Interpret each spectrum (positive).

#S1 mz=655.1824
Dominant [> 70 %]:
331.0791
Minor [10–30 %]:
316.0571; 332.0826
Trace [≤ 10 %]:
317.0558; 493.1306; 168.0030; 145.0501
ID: Ion formula C29H35O17+; adduct and structure open. It comes off at 105 s.
Peak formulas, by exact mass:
331.0791: C17H15O7+

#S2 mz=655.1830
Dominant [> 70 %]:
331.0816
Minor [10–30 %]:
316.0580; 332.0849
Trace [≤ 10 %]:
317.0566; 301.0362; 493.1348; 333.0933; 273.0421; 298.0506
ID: Ion formula C29H35O17+; adduct and structure open. It comes off at 110 s.
Peak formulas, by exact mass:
331.0816: C17H15O7+

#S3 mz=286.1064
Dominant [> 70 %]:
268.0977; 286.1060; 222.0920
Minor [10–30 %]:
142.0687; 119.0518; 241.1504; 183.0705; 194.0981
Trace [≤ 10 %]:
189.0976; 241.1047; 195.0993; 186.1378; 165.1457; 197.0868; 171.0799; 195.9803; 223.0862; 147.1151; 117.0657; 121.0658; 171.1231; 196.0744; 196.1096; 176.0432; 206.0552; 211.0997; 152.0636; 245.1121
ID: Ion C16H16NO4+, likely [M+H]+ of C16H15NO4; structure open. It comes off at 145 s.
Candidates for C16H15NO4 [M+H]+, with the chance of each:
Araprofen, CC(C(=O)O)c1ccc(Nc2ccccc2C(=O)O)cc1, p=0.37
something else, p=0.63
Peak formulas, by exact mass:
121.0658: C8H9O+
171.0799: C12H11O+
194.0981: C14H12N+ (loss of C2H4O4)
196.0744: C13H10NO+ (loss of C3H6O3)
222.0920: C15H12NO+ (loss of CH2O2 + H2O)
268.0977: C16H14NO3+ (loss of H2O)
286.1060: precursor

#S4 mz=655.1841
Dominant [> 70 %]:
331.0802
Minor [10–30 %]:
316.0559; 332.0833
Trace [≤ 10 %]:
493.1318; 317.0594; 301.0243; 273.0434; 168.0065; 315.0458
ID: Ion formula C29H35O17+; adduct and structure open. It comes off at 107 s.
Peak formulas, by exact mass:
331.0802: C17H15O7+
493.1318: C23H25O12+

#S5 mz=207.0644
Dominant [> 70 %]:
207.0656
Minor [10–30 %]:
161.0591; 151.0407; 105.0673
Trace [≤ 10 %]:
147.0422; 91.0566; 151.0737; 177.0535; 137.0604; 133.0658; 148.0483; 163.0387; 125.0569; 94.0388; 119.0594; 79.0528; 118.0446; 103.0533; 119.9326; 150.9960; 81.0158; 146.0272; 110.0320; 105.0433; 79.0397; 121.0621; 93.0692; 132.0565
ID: Ion C11H11O4+, likely [M+H]+ of C11H10O4; structure open. It comes off at 125 s.
Peak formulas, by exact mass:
79.0528: C6H7+
93.0692: C7H9+
103.0533: C8H7+
133.0658: C9H9O+ (loss of C2H2O3)
137.0604: C8H9O2+ (loss of C3H2O2)
147.0422: C9H7O2+ (loss of C2H4O2)
151.0407: C8H7O3+ (loss of C3H4O)
151.0737: C9H11O2+ (loss of C2O2)
161.0591: C10H9O2+ (loss of CH2O2)
163.0387: C9H7O3+ (loss of C2H4O)
177.0535: C10H9O3+ (loss of CH2O)
207.0656: precursor

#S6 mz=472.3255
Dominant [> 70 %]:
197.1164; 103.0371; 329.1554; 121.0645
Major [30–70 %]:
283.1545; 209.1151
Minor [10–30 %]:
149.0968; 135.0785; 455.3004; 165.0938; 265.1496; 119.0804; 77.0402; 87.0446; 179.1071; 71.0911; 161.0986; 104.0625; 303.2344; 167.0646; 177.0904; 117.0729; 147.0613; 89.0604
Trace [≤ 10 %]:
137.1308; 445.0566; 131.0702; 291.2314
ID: Ion formula C25H46NO7+; adduct and structure open. It comes off at 250 s.
Peak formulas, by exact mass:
77.0402: C6H5+
87.0446: C4H7O2+
103.0371: C4H7O3+
121.0645: C8H9O+
131.0702: C6H11O3+
137.1308: C10H17+
149.0968: C10H13O+
177.0904: C11H13O2+
179.1071: C11H15O2+
197.1164: C11H17O3+
209.1151: C12H17O3+
283.1545: C15H23O5+
291.2314: C19H31O2+
455.3004: C25H43O7+ (loss of NH3)

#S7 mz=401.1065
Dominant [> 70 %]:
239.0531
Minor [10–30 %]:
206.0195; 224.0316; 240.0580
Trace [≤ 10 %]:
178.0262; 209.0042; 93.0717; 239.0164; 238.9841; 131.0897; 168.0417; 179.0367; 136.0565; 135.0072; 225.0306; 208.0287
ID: Ion C17H21O11+, likely [M+H]+ of C17H20O11; structure open. Likely class: Coumarins and derivatives. It comes off at 100 s.
Candidates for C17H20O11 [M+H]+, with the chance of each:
COc1c(O)c(OC)c2oc(=O)ccc2c1OC1OC(CO)C(O)C(O)C1O, p=0.12
COc1c(OC2OC(CO)C(O)C(O)C2O)c(OC)c2oc(=O)ccc2c1O, p=0.05
something else, p=0.83
Peak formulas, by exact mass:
93.0717: C7H9+
239.0531: C11H11O6+

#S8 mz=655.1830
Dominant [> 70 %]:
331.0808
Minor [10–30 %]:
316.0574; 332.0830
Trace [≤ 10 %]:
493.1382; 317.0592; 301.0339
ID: Ion formula C29H35O17+; adduct and structure open. It comes off at 112 s.
Peak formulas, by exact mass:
331.0808: C17H15O7+

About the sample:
Instrument: Maxis II HD Bruker q-TOF
Material: (E)-4-hydroxy-4-[4-hydroxy-2-[(E)-6-hydroxyhept-1-enyl]cyclopentyl]but-2-enoic acid
Run type: standard
Study: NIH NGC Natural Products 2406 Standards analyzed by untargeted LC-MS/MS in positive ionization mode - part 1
